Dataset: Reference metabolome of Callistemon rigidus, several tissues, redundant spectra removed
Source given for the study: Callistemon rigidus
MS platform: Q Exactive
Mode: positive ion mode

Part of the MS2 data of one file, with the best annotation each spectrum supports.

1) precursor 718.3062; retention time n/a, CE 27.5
strong (>30%): 137.0597 [C8H9O2+] 163.0754 [C10H11O2+]
medium (5-30%): 131.0492 [C9H7O+] 151.0752 [C9H11O2+] 161.0597 [C10H9O2+] 177.0909 [C11H13O2+] 189.0908 [C12H13O2+] 195.1014 [C11H15O3+] 297.1119 [C18H17O4+] 311.1276 [C19H19O4+] 343.1543 [C20H23O5+] 479.2059 [C28H31O7+] 491.2059 [C29H31O7+] 493.2216 [C29H33O7+]
Call: C36H48NO14+; most likely C36H44O14 as [M+NH4]+. No structure assigned. Confidence 0.99.

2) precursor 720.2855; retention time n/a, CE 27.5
strong (>30%): 181.0494 [C9H9O4+]
medium (5-30%): 137.0598 [C8H9O2+] 199.0600 [C9H11O5+] 331.1536 [C19H23O5+] 343.1021 [C15H19O9+]
weak (<5%): 140.0468 151.0754 [C9H11O2+] 325.0916 [C15H17O8+]
Call: C35H46NO15+; most likely C35H42O15 as [M+NH4]+. No structure assigned. Likely class: Tannins. Confidence 0.96.
Chance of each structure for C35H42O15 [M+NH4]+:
- 15% COc1cc(C2Oc3c(OC)cc(CCCO)cc3C2COC2OC(COC(=O)c3cc(OC)c(O)c(OC)c3)C(O)C(O)C2O)ccc1O (in silico)
- 6% COc1cc(C2Oc3c(OC)cc(CCCO)cc3C2CO)ccc1OC1OC(COC(=O)c2cc(OC)c(O)c(OC)c2)C(O)C(O)C1O (in silico)
- 79% other

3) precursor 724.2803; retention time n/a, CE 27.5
strong (>30%): 153.0182 [C7H5O4+] 167.0703 [C9H11O3+]
medium (5-30%): 81.0341 [C5H5O+] 171.0290 [C7H7O5+] 193.0860 [C11H13O3+] 211.0964 [C11H15O4+] 315.0706 [C13H15O9+]
weak (<5%): 127.0391 [C6H7O3+] 297.0607 [C13H13O8+]
Call: C34H46NO16+; most likely C34H42O16 as [M+NH4]+. No structure assigned. Confidence 1.00.

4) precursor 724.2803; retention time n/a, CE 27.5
strong (>30%): 153.0182 [C7H5O4+] 167.0703 [C9H11O3+]
medium (5-30%): 81.0341 [C5H5O+] 171.0290 [C7H7O5+] 193.0860 [C11H13O3+] 211.0964 [C11H15O4+] 315.0706 [C13H15O9+]
weak (<5%): 127.0391 [C6H7O3+] 297.0607 [C13H13O8+]
Call: C34H46NO16+; most likely C34H42O16 as [M+NH4]+. No structure assigned. Confidence 1.00.

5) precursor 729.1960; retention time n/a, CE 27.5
strong (>30%): 123.0442 [C7H7O2+] 185.0599 [C12H9O2+] 231.0641 255.0636 267.0648 [C16H11O4+] 301.0858 [C20H13O3+] 329.0804 [C21H13O4+] 347.0912 [C21H15O5+] 363.0858 [C21H15O6+] 365.1017 [C21H17O6+] 377.1017 [C22H17O6+]
medium (5-30%): 213.0547 [C13H9O3+] 243.0643 273.0907 [C19H13O2+]
Call: The ion is C42H33O12+. Likely class: 2-arylbenzofuran flavonoids. Confidence 0.99.

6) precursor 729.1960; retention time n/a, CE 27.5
strong (>30%): 123.0442 [C7H7O2+] 133.0284 [C8H5O2+] 197.0596 [C13H9O2+] 231.0649 [C13H11O4+] 243.0649 [C14H11O4+] 377.1016 [C22H17O6+]
medium (5-30%): 141.0697 [C11H9+] 169.0648 [C12H9O+] 185.0597 [C12H9O2+] 213.0544 [C13H9O3+] 267.0648 [C16H11O4+] 363.0858 [C21H15O6+] 365.1017 [C21H17O6+] 375.0858 [C22H15O6+]
Call: C42H33O12+; most likely C42H32O12 as [M+H]+. No structure assigned. Likely class: 2-arylbenzofuran flavonoids. Confidence 0.97.

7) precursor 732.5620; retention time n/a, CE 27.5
strong (>30%): 60.0452 [C2H6NO+] 552.4992 [C34H66NO4+]
medium (5-30%): 55.0551 [C4H7+] 67.0552 [C5H7+] 69.0708 [C5H9+] 81.0705 [C6H9+] 91.0550 [C7H7+] 93.0705 [C7H9+] 95.0861 [C7H11+] 262.2530 [C18H32N+] 280.2633 [C18H34NO+] 534.4867 553.4998 570.5084 [C34H68NO5+]
Call: C40H78NO10+; most likely C40H77NO10 as [M+H]+. No structure assigned. Likely class: Sphingolipids. Confidence 0.94.

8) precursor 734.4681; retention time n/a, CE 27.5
strong (>30%): 57.0708 [C4H9+] 81.0342 [C5H5O+] 211.1329 [C12H19O3+] 285.1695 [C15H25O5+] 313.2735 [C19H37O3+] 523.3994 [C31H55O6+]
medium (5-30%): 67.0551 [C5H7+] 71.0864 [C5H11+] 81.0706 [C6H9+] 83.0862 [C6H11+] 91.0548 [C7H7+] 95.0861 [C7H11+] 193.1224 [C12H17O2+] 505.3882 [C31H53O5+]
Call: C37H68NO13+; most likely C37H64O13 as [M+NH4]+. No structure assigned. Confidence 0.96.
Chance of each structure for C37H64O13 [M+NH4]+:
- 11% CCCCCCCCCCCCCCCC(=O)OCC(COC1OC(C(=O)O)C(O)C(O)C1O)OC(=O)CCCCCCCC(O)C=CC=O (in silico)
- 89% other

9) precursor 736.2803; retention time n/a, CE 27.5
strong (>30%): 145.0284 [C9H5O2+] 167.0703 [C9H11O3+] 177.0546 [C10H9O3+]
medium (5-30%): 89.0391 [C7H5+] 117.0338 [C8H5O+] 137.0598 [C8H9O2+] 149.0596 [C9H9O2+] 153.0183 [C7H5O4+] 153.0545 [C8H9O3+] 179.0699 [C10H11O3+] 185.0810 [C9H13O4+] 201.0542 [C12H9O3+] 325.1070 [C19H17O5+] 355.1174 [C20H19O6+]
Call: C35H46NO16+; most likely C35H42O16 as [M+NH4]+. No structure assigned. Likely class: Lignan glycosides. Confidence 1.00.

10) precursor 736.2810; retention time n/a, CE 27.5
strong (>30%): 145.0284 [C9H5O2+] 177.0547 [C10H9O3+]
medium (5-30%): 89.0391 [C7H5+] 117.0338 [C8H5O+] 133.0285 [C8H5O2+] 137.0596 [C8H9O2+] 149.0598 [C9H9O2+] 153.0549 [C8H9O3+] 175.0388 [C10H7O3+] 179.0706 [C10H11O3+] 185.0810 [C9H13O4+] 201.0547 [C12H9O3+] 325.1069 [C19H17O5+] 355.1174 [C20H19O6+]
Call: C35H46NO16+; most likely C35H42O16 as [M+NH4]+. No structure assigned. Likely class: Lignan glycosides. Confidence 1.00.

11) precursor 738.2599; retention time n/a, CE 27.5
strong (>30%): 153.0182 [C7H5O4+]
weak (<5%): 143.0340 [C6H7O4+] 297.0603 [C13H13O8+]
Call: C34H44NO17+; most likely C34H40O17 as [M+NH4]+. No structure assigned. Confidence 0.98.

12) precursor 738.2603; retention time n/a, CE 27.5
strong (>30%): 153.0182 [C7H5O4+]
medium (5-30%): 83.0498 [C5H7O+]
weak (<5%): 79.0185 [C5H3O+] 143.0340 [C6H7O4+] 297.0605 [C13H13O8+]
Call: C34H44NO17+; most likely C34H40O17 as [M+NH4]+. No structure assigned. Confidence 0.97.

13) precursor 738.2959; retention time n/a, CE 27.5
strong (>30%): 107.0495 [C7H7O+] 153.0182 [C7H5O4+] 195.1015 [C11H15O3+]
medium (5-30%): 135.0804 [C9H11O+] 163.0753 [C10H11O2+] 167.0703 [C9H11O3+]
weak (<5%): 105.0702 [C8H9+] 196.1053
Call: C35H48NO16+; most likely C35H44O16 as [M+NH4]+. No structure assigned. Confidence 0.98.

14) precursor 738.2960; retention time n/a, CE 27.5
strong (>30%): 153.0182 [C7H5O4+] 195.1015 [C11H15O3+]
medium (5-30%): 107.0495 [C7H7O+] 135.0804 [C9H11O+] 163.0753 [C10H11O2+] 167.0704 [C9H11O3+]
weak (<5%): 196.1050
Call: C35H48NO16+; most likely C35H44O16 as [M+NH4]+. No structure assigned. Confidence 0.98.

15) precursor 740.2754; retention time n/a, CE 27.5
strong (>30%): 153.0182 [C7H5O4+]
medium (5-30%): 143.0339 [C6H7O4+]
weak (<5%): 297.0601 [C13H13O8+]
Call: C34H46NO17+; most likely C34H42O17 as [M+NH4]+. No structure assigned. Confidence 0.95.

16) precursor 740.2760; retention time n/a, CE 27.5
strong (>30%): 153.0182 [C7H5O4+]
weak (<5%): 143.0340 [C6H7O4+]
Call: C34H46NO17+; most likely C34H42O17 as [M+NH4]+. No structure assigned. Confidence 0.95.

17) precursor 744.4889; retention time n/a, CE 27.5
strong (>30%): 67.0551 [C5H7+] 69.0707 [C5H9+] 79.0549 [C6H7+] 81.0705 [C6H9+] 93.0704 [C7H9+] 95.0861 [C7H11+] 135.1169 [C10H15+] 145.1012 [C11H13+] 163.1118 [C11H15O+] 227.1276 [C12H19O4+] 283.1538 [C15H23O5+] 339.2892 [C21H39O3+] 547.3987 [C33H55O6+]
medium (5-30%): 83.0862 [C6H11+]
Call: C39H70NO12+; most likely C39H66O12 as [M+NH4]+. No structure assigned. Confidence 0.93.

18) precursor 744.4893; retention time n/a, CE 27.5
strong (>30%): 283.1539 [C15H23O5+] 339.2893 [C21H39O3+] 547.3990 [C33H55O6+]
medium (5-30%): 55.0551 [C4H7+] 67.0550 [C5H7+] 69.0707 [C5H9+] 79.0549 [C6H7+] 81.0706 [C6H9+] 83.0862 [C6H11+] 93.0705 [C7H9+] 95.0860 [C7H11+] 97.1016 [C7H13+] 135.1169 [C10H15+] 163.1118 [C11H15O+]
Call: C39H70NO12+; most likely C39H66O12 as [M+NH4]+. No structure assigned. Confidence 0.93.

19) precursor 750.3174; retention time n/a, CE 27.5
strong (>30%): 109.1015 [C8H13+] 137.0961 [C9H13O+] 161.0961 [C11H13O+] 165.0910 [C10H13O2+] 185.0809 [C9H13O4+] 207.1015 [C12H15O3+] 225.1120 [C12H17O4+]
medium (5-30%): 79.0549 [C6H7+] 107.0495 [C7H7O+] 125.0598 [C7H9O2+] 143.0855 [C11H11+] 147.0804 [C10H11O+] 153.0546 [C8H9O3+] 387.1646 [C18H27O9+]
Call: Ion C33H52NO18+; neutral C33H48O18, RDBE 10; structure open.

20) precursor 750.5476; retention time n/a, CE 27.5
strong (>30%): 86.0970 [C5H12N+]
medium (5-30%): 154.1589 [C10H20N+] 157.1335 [C8H17N2O+] 185.1284 [C9H17N2O2+] 199.1803 [C11H23N2O+] 225.1959 [C13H25N2O+] 227.1751 [C12H23N2O2+] 253.1912 [C14H25N2O2+] 267.2431 [C16H31N2O+] 295.2380 [C17H31N2O2+] 298.2121 [C15H28N3O3+] 411.2958 524.3803 [C27H50N5O5+] 637.4641 [C33H61N6O6+]
Call: C39H72N7O7+; most likely C39H71N7O7 as [M+H]+. No structure assigned. Likely class: Carboxylic acids and derivatives. Confidence 0.98.
Chance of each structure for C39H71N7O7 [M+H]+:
- 13% CC(C)CC1NC(=O)C(C)NC(=O)C(CC(C)C)NC(=O)C(CC(C)C)NC(=O)C(CC(C)C)NC(=O)C(CC(C)C)NC(=O)C(CC(C)C)NC1=O (in silico)
- 87% other
